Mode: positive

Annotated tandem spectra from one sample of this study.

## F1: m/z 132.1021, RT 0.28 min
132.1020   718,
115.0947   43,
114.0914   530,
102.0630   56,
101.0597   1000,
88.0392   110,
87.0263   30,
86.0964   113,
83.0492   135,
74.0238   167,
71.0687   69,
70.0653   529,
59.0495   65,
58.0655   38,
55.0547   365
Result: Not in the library, but it fragments like 3-Amino-2,2-dimethylpropanoic acid (CC(C)(CN)C(=O)O) offset by +14.0157 = +CH2. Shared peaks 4, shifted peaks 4. Likely C6H13NO2, observed as [M+H]+. Reads as one more CH2 (methylated form or homolog). The link is tentative.
Peak formulas, by exact mass: m/z 55.0547 C4H7+; m/z 59.0495 C3H7O+; m/z 70.0653 C4H8N+; m/z 83.0492 C5H7O+; m/z 86.0964 C5H12N+; m/z 101.0597 C5H9O2+; m/z 114.0914 C6H12NO+; m/z 132.1020 C6H14NO2+ (precursor)

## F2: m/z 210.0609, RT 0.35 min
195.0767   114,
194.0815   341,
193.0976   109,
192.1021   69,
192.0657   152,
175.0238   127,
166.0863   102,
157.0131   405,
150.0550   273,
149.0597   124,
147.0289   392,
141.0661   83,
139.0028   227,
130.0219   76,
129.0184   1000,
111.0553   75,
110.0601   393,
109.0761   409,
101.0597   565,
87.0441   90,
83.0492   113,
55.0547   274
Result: Ion formula C6H12NO7+; adduct and structure open.
Chance of each structure for C6H8O7 [M+NH4]+: Citric acid, O=C(O)CC(O)(CC(=O)O)C(=O)O 0.35; not listed 0.65
Peak formulas, by exact mass: m/z 55.0547 C4H7+; m/z 83.0492 C5H7O+; m/z 87.0441 C4H7O2+; m/z 101.0597 C5H9O2+; m/z 129.0184 C5H5O4+; m/z 147.0289 C5H7O5+; m/z 157.0131 C6H5O5+; m/z 175.0238 C6H7O6+

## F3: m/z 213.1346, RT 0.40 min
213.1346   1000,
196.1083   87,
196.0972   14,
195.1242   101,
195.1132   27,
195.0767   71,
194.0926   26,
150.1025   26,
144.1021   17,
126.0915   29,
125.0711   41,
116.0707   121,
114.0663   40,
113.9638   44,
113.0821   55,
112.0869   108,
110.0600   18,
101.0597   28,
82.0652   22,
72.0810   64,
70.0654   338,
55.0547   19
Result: Ion C9H17N4O2+, likely [M+H]+ of C9H16N4O2; structure open.
Peak formulas, by exact mass: m/z 55.0547 C4H7+; m/z 70.0654 C4H8N+; m/z 72.0810 C4H10N+; m/z 82.0652 C5H8N+; m/z 101.0597 C5H9O2+; m/z 110.0600 C6H8NO+; m/z 112.0869 C5H10N3+; m/z 113.0821 C4H9N4+; m/z 114.0663 C4H8N3O+; m/z 116.0707 C5H10NO2+; m/z 125.0711 C6H9N2O+; m/z 126.0915 C7H12NO+; m/z 144.1021 C7H14NO2+; m/z 150.1025 C8H12N3+; m/z 195.1242 C9H15N4O+; m/z 196.1083 C9H14N3O2+; m/z 213.1346 C9H17N4O2+ (precursor)

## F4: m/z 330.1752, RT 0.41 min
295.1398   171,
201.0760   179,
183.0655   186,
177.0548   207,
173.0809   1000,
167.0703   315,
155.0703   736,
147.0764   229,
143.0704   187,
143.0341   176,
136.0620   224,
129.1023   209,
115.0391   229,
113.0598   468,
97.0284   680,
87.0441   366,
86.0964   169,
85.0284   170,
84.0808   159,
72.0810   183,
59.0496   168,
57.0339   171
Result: Ion C12H28NO9+, likely [M+NH4]+ of C12H24O9; structure open.
Peak formulas, by exact mass: m/z 57.0339 C3H5O+; m/z 59.0496 C3H7O+; m/z 85.0284 C4H5O2+; m/z 87.0441 C4H7O2+; m/z 97.0284 C5H5O2+; m/z 113.0598 C6H9O2+; m/z 115.0391 C5H7O3+; m/z 143.0341 C6H7O4+; m/z 143.0704 C7H11O3+; m/z 155.0703 C8H11O3+; m/z 167.0703 C9H11O3+; m/z 173.0809 C8H13O4+; m/z 177.0548 C10H9O3+; m/z 183.0655 C9H11O4+; m/z 201.0760 C9H13O5+; m/z 295.1398 C12H23O8+

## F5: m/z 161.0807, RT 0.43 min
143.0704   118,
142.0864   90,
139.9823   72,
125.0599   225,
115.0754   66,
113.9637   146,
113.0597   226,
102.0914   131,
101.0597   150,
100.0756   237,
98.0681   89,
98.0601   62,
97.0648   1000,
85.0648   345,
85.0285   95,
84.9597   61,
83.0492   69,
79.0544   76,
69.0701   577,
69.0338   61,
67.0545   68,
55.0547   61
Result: Ion C7H13O4+, likely [M+H]+ of C7H12O4; structure open.
Peak formulas, by exact mass: m/z 55.0547 C4H7+; m/z 67.0545 C5H7+; m/z 69.0338 C4H5O+; m/z 69.0701 C5H9+; m/z 79.0544 C6H7+; m/z 83.0492 C5H7O+; m/z 85.0285 C4H5O2+; m/z 85.0648 C5H9O+; m/z 97.0648 C6H9O+; m/z 101.0597 C5H9O2+; m/z 113.0597 C6H9O2+; m/z 115.0754 C6H11O2+; m/z 125.0599 C7H9O2+; m/z 143.0704 C7H11O3+

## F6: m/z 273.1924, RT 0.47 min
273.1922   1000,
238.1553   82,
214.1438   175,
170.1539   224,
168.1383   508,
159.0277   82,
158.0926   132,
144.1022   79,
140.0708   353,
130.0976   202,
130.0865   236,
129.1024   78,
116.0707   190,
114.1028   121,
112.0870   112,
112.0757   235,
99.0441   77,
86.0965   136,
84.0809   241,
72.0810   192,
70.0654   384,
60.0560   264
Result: Tentative composition C12H25N4O3+.
Peak formulas, by exact mass: m/z 70.0654 C4H8N+; m/z 72.0810 C4H10N+; m/z 84.0809 C5H10N+; m/z 86.0965 C5H12N+; m/z 99.0441 C5H7O2+; m/z 112.0757 C6H10NO+; m/z 112.0870 C5H10N3+; m/z 114.1028 C5H12N3+; m/z 116.0707 C5H10NO2+; m/z 129.1024 C6H13N2O+; m/z 130.0865 C6H12NO2+; m/z 130.0976 C5H12N3O+; m/z 140.0708 C7H10NO2+; m/z 144.1022 C7H14NO2+; m/z 158.0926 C6H12N3O2+; m/z 168.1383 C10H18NO+; m/z 170.1539 C10H20NO+; m/z 214.1438 C11H20NO3+; m/z 238.1553 C12H20N3O2+; m/z 273.1922 C12H25N4O3+ (precursor)

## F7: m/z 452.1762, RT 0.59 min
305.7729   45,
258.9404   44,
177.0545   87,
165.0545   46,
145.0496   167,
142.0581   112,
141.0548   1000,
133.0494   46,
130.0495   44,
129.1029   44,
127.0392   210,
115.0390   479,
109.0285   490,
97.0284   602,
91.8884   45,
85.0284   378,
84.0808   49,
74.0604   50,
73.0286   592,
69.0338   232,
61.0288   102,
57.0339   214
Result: Ion formula C18H30NO12+; adduct and structure open. Likely class: Organooxygen compounds.
Peak formulas, by exact mass: m/z 57.0339 C3H5O+; m/z 61.0288 C2H5O2+; m/z 69.0338 C4H5O+; m/z 73.0286 C3H5O2+; m/z 85.0284 C4H5O2+; m/z 97.0284 C5H5O2+; m/z 109.0285 C6H5O2+; m/z 115.0390 C5H7O3+; m/z 127.0392 C6H7O3+; m/z 133.0494 C5H9O4+; m/z 141.0548 C7H9O3+; m/z 145.0496 C6H9O4+; m/z 165.0545 C9H9O3+; m/z 177.0545 C10H9O3+

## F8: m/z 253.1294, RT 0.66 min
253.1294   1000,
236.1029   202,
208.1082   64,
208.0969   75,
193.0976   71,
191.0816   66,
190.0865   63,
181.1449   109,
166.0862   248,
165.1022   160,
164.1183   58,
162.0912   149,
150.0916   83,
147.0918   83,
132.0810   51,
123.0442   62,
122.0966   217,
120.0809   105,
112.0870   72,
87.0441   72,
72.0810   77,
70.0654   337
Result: Ion C11H17N4O3+, likely [M+H]+ of C11H16N4O3; structure open. Likely class: Carboxylic acids and derivatives.
Peak formulas, by exact mass: m/z 70.0654 C4H8N+; m/z 72.0810 C4H10N+; m/z 87.0441 C4H7O2+; m/z 112.0870 C5H10N3+; m/z 120.0809 C8H10N+; m/z 122.0966 C8H12N+; m/z 123.0442 C7H7O2+; m/z 132.0810 C9H10N+; m/z 147.0918 C9H11N2+; m/z 150.0916 C9H12NO+; m/z 162.0912 C10H12NO+; m/z 164.1183 C9H14N3+; m/z 165.1022 C9H13N2O+; m/z 166.0862 C9H12NO2+; m/z 181.1449 C9H17N4+; m/z 191.0816 C10H11N2O2+; m/z 193.0976 C10H13N2O2+; m/z 208.1082 C10H14N3O2+; m/z 236.1029 C11H14N3O3+; m/z 253.1294 C11H17N4O3+ (precursor)

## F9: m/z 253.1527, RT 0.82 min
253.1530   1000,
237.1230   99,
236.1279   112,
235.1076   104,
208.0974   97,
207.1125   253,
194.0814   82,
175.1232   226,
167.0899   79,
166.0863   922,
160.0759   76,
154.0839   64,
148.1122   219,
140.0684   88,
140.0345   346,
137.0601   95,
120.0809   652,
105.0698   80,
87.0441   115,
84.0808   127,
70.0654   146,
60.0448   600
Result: Ion C11H22N2NaO3+, likely [M+Na]+ of C11H22N2O3; structure open. Likely class: Carboxylic acids and derivatives.
Chance of each structure for C11H22N2O3 [M+Na]+: ValylIsoleucine, CCC(C)C(NC(=O)C(N)C(C)C)C(=O)O 0.05; Valylleucine, CC(C)CC(NC(=O)C(N)C(C)C)C(=O)O 0.04; H-Ile-Val-OH, CCC(C)C(N)C(=O)NC(C(=O)O)C(C)C 0.03; Leucylvaline, CC(C)CC(N)C(=O)NC(C(=O)O)C(C)C 0.03; not listed 0.85
Peak formulas, by exact mass: m/z 60.0448 C2H6NO+; m/z 70.0654 C4H8N+; m/z 84.0808 C5H10N+; m/z 87.0441 C4H7O2+; m/z 105.0698 C8H9+; m/z 120.0809 C8H10N+; m/z 137.0601 C8H9O2+; m/z 140.0684 C5H11NNaO2+; m/z 148.1122 C10H14N+; m/z 154.0839 C6H13NNaO2+; m/z 166.0863 C9H12NO2+; m/z 175.1232 C11H15N2+; m/z 253.1530 C11H22N2NaO3+ (precursor)

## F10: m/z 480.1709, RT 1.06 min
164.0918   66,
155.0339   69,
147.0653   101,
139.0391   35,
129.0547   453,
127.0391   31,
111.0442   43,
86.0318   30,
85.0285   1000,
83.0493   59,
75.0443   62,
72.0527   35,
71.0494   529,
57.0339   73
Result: Ion C19H30NO13+, likely [M+NH4]+ of C19H26O13; structure open. Likely class: Organooxygen compounds.
Peak formulas, by exact mass: m/z 57.0339 C3H5O+; m/z 71.0494 C4H7O+; m/z 75.0443 C3H7O2+; m/z 83.0493 C5H7O+; m/z 85.0285 C4H5O2+; m/z 111.0442 C6H7O2+; m/z 129.0547 C6H9O3+; m/z 147.0653 C6H11O4+; m/z 155.0339 C7H7O4+; m/z 164.0918 C6H14NO4+

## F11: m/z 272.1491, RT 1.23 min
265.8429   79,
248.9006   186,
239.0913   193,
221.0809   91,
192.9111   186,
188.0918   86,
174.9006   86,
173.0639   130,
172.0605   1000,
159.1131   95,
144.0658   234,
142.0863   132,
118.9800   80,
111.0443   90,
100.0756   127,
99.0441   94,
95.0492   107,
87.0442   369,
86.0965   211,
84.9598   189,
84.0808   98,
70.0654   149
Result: Ion formula C13H22NO5+; adduct and structure open. Likely class: Carboxylic acids and derivatives.
Peak formulas, by exact mass: m/z 70.0654 C4H8N+; m/z 84.0808 C5H10N+; m/z 86.0965 C5H12N+; m/z 87.0442 C4H7O2+; m/z 95.0492 C6H7O+; m/z 99.0441 C5H7O2+; m/z 100.0756 C5H10NO+; m/z 111.0443 C6H7O2+; m/z 142.0863 C7H12NO2+; m/z 144.0658 C6H10NO3+; m/z 172.0605 C7H10NO4+; m/z 188.0918 C8H14NO4+

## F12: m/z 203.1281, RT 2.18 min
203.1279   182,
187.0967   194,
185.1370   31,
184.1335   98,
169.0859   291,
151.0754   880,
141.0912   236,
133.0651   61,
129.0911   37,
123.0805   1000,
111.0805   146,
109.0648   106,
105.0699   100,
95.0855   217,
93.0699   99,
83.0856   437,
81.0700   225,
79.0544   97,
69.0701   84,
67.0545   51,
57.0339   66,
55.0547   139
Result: Ion formula C10H19O4+; adduct and structure open.
Peak formulas, by exact mass: m/z 55.0547 C4H7+; m/z 57.0339 C3H5O+; m/z 67.0545 C5H7+; m/z 69.0701 C5H9+; m/z 79.0544 C6H7+; m/z 81.0700 C6H9+; m/z 83.0856 C6H11+; m/z 93.0699 C7H9+; m/z 95.0855 C7H11+; m/z 105.0699 C8H9+; m/z 109.0648 C7H9O+; m/z 111.0805 C7H11O+; m/z 123.0805 C8H11O+; m/z 133.0651 C9H9O+; m/z 141.0912 C8H13O2+; m/z 151.0754 C9H11O2+; m/z 169.0859 C9H13O3+; m/z 187.0967 C9H15O4+; m/z 203.1279 C10H19O4+ (precursor)

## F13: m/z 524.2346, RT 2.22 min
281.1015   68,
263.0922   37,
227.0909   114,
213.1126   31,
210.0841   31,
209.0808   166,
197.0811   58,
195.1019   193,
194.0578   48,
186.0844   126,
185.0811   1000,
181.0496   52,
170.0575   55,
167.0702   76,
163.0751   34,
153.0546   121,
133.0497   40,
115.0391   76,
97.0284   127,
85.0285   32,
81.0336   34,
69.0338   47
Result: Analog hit: 2-[(3,4,5-trihydroxyoxan-2-yl)oxymethyl]-6-(3,4,5-trimethoxyphenoxy)oxane-3,4,5-triol | COc1cc(OC2OC(COC3OCC(O)C(O)C3O)C(O)C(O)C2O)cc(OC)c1OC | [M+NH4]+ | delta +28.0313 | +C2H4. (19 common, 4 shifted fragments) That gives C22H34O13 ([M+NH4]+). The link is tentative.
Peak formulas, by exact mass: m/z 69.0338 C4H5O+; m/z 81.0336 C5H5O+; m/z 85.0285 C4H5O2+; m/z 97.0284 C5H5O2+; m/z 115.0391 C5H7O3+; m/z 133.0497 C5H9O4+; m/z 153.0546 C8H9O3+; m/z 167.0702 C9H11O3+; m/z 185.0811 C9H13O4+; m/z 195.1019 C11H15O3+; m/z 197.0811 C10H13O4+; m/z 209.0808 C11H13O4+; m/z 213.1126 C11H17O4+; m/z 227.0909 C11H15O5+; m/z 263.0922 C14H15O5+; m/z 281.1015 C14H17O6+

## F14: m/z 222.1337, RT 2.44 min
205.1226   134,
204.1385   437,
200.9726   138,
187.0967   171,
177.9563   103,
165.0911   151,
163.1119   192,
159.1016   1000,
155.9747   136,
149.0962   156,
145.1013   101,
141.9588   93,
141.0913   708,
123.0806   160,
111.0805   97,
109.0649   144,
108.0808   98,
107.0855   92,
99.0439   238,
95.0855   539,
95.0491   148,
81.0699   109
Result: Ion C9H20NO5+, likely [M+NH4]+ of C9H16O5; structure open.
Peak formulas, by exact mass: m/z 81.0699 C6H9+; m/z 95.0491 C6H7O+; m/z 95.0855 C7H11+; m/z 99.0439 C5H7O2+; m/z 107.0855 C8H11+; m/z 109.0649 C7H9O+; m/z 111.0805 C7H11O+; m/z 123.0806 C8H11O+; m/z 141.0913 C8H13O2+; m/z 159.1016 C8H15O3+; m/z 187.0967 C9H15O4+

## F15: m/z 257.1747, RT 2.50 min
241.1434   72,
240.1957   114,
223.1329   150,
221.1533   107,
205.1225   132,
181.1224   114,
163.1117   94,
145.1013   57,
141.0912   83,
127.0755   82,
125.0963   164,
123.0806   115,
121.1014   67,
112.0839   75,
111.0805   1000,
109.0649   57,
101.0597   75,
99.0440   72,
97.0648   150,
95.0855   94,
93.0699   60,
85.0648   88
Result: Ion formula C14H25O4+; adduct and structure open.
Peak formulas, by exact mass: m/z 85.0648 C5H9O+; m/z 93.0699 C7H9+; m/z 95.0855 C7H11+; m/z 97.0648 C6H9O+; m/z 99.0440 C5H7O2+; m/z 101.0597 C5H9O2+; m/z 109.0649 C7H9O+; m/z 111.0805 C7H11O+; m/z 121.1014 C9H13+; m/z 123.0806 C8H11O+; m/z 125.0963 C8H13O+; m/z 127.0755 C7H11O2+; m/z 141.0912 C8H13O2+; m/z 145.1013 C11H13+; m/z 163.1117 C11H15O+; m/z 181.1224 C11H17O2+; m/z 205.1225 C13H17O2+; m/z 221.1533 C14H21O2+; m/z 223.1329 C13H19O3+; m/z 241.1434 C13H21O4+

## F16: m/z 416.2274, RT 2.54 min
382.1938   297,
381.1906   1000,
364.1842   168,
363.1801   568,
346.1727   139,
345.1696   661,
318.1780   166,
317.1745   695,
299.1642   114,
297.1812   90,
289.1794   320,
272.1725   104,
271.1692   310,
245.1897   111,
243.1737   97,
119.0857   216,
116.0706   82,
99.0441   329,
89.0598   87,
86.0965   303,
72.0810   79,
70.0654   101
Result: Ion formula C20H34NO8+; adduct and structure open.
Peak formulas, by exact mass: m/z 89.0598 C4H9O2+; m/z 99.0441 C5H7O2+; m/z 119.0857 C9H11+; m/z 243.1737 C17H23O+; m/z 245.1897 C17H25O+; m/z 271.1692 C18H23O2+; m/z 289.1794 C18H25O3+; m/z 299.1642 C19H23O3+; m/z 317.1745 C19H25O4+; m/z 345.1696 C20H25O5+; m/z 363.1801 C20H27O6+; m/z 381.1906 C20H29O7+

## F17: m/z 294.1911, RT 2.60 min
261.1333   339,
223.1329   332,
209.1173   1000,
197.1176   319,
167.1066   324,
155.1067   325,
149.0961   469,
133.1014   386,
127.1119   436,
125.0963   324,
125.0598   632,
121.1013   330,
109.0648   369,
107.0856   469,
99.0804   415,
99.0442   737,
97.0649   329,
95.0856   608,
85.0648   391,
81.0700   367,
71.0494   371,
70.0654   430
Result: Ion formula C13H28NO6+; adduct and structure open.
Peak formulas, by exact mass: m/z 71.0494 C4H7O+; m/z 81.0700 C6H9+; m/z 85.0648 C5H9O+; m/z 95.0856 C7H11+; m/z 97.0649 C6H9O+; m/z 99.0442 C5H7O2+; m/z 99.0804 C6H11O+; m/z 107.0856 C8H11+; m/z 109.0648 C7H9O+; m/z 121.1013 C9H13+; m/z 125.0598 C7H9O2+; m/z 125.0963 C8H13O+; m/z 127.1119 C8H15O+; m/z 133.1014 C10H13+; m/z 149.0961 C10H13O+; m/z 155.1067 C9H15O2+; m/z 167.1066 C10H15O2+; m/z 197.1176 C11H17O3+; m/z 209.1173 C12H17O3+; m/z 223.1329 C13H19O3+

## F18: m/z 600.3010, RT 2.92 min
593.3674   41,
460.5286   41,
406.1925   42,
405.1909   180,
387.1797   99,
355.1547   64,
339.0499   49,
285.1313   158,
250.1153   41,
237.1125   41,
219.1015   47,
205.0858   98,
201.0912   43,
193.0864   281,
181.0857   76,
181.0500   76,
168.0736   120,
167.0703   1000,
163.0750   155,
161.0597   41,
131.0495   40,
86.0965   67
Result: Ion C29H46NO12+, likely [M+NH4]+ of C29H42O12; structure open.
Peak formulas, by exact mass: m/z 131.0495 C9H7O+; m/z 161.0597 C10H9O2+; m/z 163.0750 C10H11O2+; m/z 167.0703 C9H11O3+; m/z 181.0500 C9H9O4+; m/z 181.0857 C10H13O3+; m/z 193.0864 C11H13O3+; m/z 201.0912 C13H13O2+; m/z 205.0858 C12H13O3+; m/z 219.1015 C13H15O3+; m/z 237.1125 C13H17O4+; m/z 405.1909 C22H29O7+

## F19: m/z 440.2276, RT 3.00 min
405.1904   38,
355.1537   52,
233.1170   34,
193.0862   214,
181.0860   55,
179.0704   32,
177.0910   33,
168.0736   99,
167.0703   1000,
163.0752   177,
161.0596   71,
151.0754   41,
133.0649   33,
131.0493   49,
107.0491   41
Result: Ion C22H34NO8+, likely [M+NH4]+ of C22H30O8; structure open.
Chance of each structure for C22H30O8 [M+NH4]+: 5,5'-Dimethoxysecoisolariciresinol, COc1cc(CC(CO)C(CO)Cc2cc(OC)c(O)c(OC)c2)cc(OC)c1O 0.34; COc1cc(CC(O)C(O)CC(O)CCc2cc(OC)c(O)c(OC)c2)ccc1O 0.05; not listed 0.61
Peak formulas, by exact mass: m/z 107.0491 C7H7O+; m/z 131.0493 C9H7O+; m/z 151.0754 C9H11O2+; m/z 161.0596 C10H9O2+; m/z 163.0752 C10H11O2+; m/z 167.0703 C9H11O3+; m/z 181.0860 C10H13O3+; m/z 193.0862 C11H13O3+; m/z 355.1537 C21H23O5+

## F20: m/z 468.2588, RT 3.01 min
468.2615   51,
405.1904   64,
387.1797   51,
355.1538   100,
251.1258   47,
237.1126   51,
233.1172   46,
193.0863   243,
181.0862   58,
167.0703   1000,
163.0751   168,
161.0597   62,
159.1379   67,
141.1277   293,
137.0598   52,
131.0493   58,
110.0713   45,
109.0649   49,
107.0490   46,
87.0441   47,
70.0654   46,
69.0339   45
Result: Ion C24H38NO8+, likely [M+NH4]+ of C24H34O8; structure open.
Chance of each structure for C24H34O8 [M+NH4]+: COCC(Cc1cc(OC)c(O)c(OC)c1)C(COC)Cc1cc(OC)c(O)c(OC)c1 (in silico) 0.16; not listed 0.84
Peak formulas, by exact mass: m/z 69.0339 C4H5O+; m/z 87.0441 C4H7O2+; m/z 107.0490 C7H7O+; m/z 109.0649 C7H9O+; m/z 131.0493 C9H7O+; m/z 137.0598 C8H9O2+; m/z 141.1277 C9H17O+; m/z 159.1379 C9H19O2+; m/z 161.0597 C10H9O2+; m/z 163.0751 C10H11O2+; m/z 167.0703 C9H11O3+; m/z 181.0862 C10H13O3+; m/z 193.0863 C11H13O3+; m/z 233.1172 C14H17O3+; m/z 237.1126 C13H17O4+; m/z 355.1538 C21H23O5+; m/z 387.1797 C22H27O6+; m/z 405.1904 C22H29O7+; m/z 468.2615 C24H38NO8+ (precursor)

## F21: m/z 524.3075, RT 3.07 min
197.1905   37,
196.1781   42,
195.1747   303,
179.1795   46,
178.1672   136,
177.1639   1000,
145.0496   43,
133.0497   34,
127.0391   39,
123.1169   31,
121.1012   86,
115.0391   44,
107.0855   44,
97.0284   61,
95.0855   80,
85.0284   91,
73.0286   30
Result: Ion C24H46NO11+, likely [M+NH4]+ of C24H42O11; structure open. Likely class: Prenol lipids.
Peak formulas, by exact mass: m/z 85.0284 C4H5O2+; m/z 95.0855 C7H11+; m/z 97.0284 C5H5O2+; m/z 107.0855 C8H11+; m/z 115.0391 C5H7O3+; m/z 121.1012 C9H13+; m/z 145.0496 C6H9O4+; m/z 177.1639 C13H21+; m/z 179.1795 C13H23+; m/z 195.1747 C13H23O+

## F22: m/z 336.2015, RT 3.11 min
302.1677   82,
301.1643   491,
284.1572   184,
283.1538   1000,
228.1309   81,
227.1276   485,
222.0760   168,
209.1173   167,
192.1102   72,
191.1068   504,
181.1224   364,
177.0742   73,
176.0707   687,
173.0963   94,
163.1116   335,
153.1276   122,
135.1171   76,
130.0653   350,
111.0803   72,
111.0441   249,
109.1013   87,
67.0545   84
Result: Ion formula C15H30NO7+; adduct and structure open.
Peak formulas, by exact mass: m/z 67.0545 C5H7+; m/z 109.1013 C8H13+; m/z 111.0441 C6H7O2+; m/z 111.0803 C7H11O+; m/z 135.1171 C10H15+; m/z 153.1276 C10H17O+; m/z 163.1116 C11H15O+; m/z 173.0963 C12H13O+; m/z 176.0707 C10H10NO2+; m/z 181.1224 C11H17O2+; m/z 191.1068 C12H15O2+; m/z 209.1173 C12H17O3+; m/z 227.1276 C12H19O4+; m/z 283.1538 C15H23O5+; m/z 301.1643 C15H25O6+

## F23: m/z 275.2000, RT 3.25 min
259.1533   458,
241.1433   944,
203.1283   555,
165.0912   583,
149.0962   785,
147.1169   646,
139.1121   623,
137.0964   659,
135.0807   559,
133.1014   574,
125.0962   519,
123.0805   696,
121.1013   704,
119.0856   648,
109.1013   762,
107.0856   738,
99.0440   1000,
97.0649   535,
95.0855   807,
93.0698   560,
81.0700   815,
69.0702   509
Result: Ion formula C18H27O2+; adduct and structure open.
Peak formulas, by exact mass: m/z 69.0702 C5H9+; m/z 81.0700 C6H9+; m/z 93.0698 C7H9+; m/z 95.0855 C7H11+; m/z 97.0649 C6H9O+; m/z 99.0440 C5H7O2+; m/z 107.0856 C8H11+; m/z 109.1013 C8H13+; m/z 119.0856 C9H11+; m/z 121.1013 C9H13+; m/z 123.0805 C8H11O+; m/z 125.0962 C8H13O+; m/z 133.1014 C10H13+; m/z 135.0807 C9H11O+; m/z 137.0964 C9H13O+; m/z 139.1121 C9H15O+; m/z 147.1169 C11H15+; m/z 149.0962 C10H13O+; m/z 165.0912 C10H13O2+

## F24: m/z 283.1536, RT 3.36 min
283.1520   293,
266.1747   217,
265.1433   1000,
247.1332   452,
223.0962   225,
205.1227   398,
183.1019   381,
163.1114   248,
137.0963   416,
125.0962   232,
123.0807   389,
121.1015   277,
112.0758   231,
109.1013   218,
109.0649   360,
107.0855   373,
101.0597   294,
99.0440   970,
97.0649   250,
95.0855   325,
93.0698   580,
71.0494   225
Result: Level 4: C15H23O5+.
Peak formulas, by exact mass: m/z 71.0494 C4H7O+; m/z 93.0698 C7H9+; m/z 95.0855 C7H11+; m/z 97.0649 C6H9O+; m/z 99.0440 C5H7O2+; m/z 101.0597 C5H9O2+; m/z 107.0855 C8H11+; m/z 109.0649 C7H9O+; m/z 109.1013 C8H13+; m/z 121.1015 C9H13+; m/z 123.0807 C8H11O+; m/z 125.0962 C8H13O+; m/z 137.0963 C9H13O+; m/z 163.1114 C11H15O+; m/z 183.1019 C10H15O3+; m/z 205.1227 C13H17O2+; m/z 223.0962 C12H15O4+; m/z 247.1332 C15H19O3+; m/z 265.1433 C15H21O4+; m/z 283.1520 C15H23O5+ (precursor)

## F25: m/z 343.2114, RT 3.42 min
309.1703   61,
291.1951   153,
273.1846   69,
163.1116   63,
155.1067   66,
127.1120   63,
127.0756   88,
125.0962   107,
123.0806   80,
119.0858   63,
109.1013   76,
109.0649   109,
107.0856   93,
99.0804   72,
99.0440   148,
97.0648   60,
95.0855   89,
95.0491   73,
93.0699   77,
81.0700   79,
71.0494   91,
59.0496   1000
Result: Tentative composition C18H31O6+.
Peak formulas, by exact mass: m/z 59.0496 C3H7O+; m/z 71.0494 C4H7O+; m/z 81.0700 C6H9+; m/z 93.0699 C7H9+; m/z 95.0491 C6H7O+; m/z 95.0855 C7H11+; m/z 97.0648 C6H9O+; m/z 99.0440 C5H7O2+; m/z 99.0804 C6H11O+; m/z 107.0856 C8H11+; m/z 109.0649 C7H9O+; m/z 109.1013 C8H13+; m/z 119.0858 C9H11+; m/z 123.0806 C8H11O+; m/z 125.0962 C8H13O+; m/z 127.0756 C7H11O2+; m/z 127.1120 C8H15O+; m/z 155.1067 C9H15O2+; m/z 163.1116 C11H15O+; m/z 309.1703 C17H25O5+
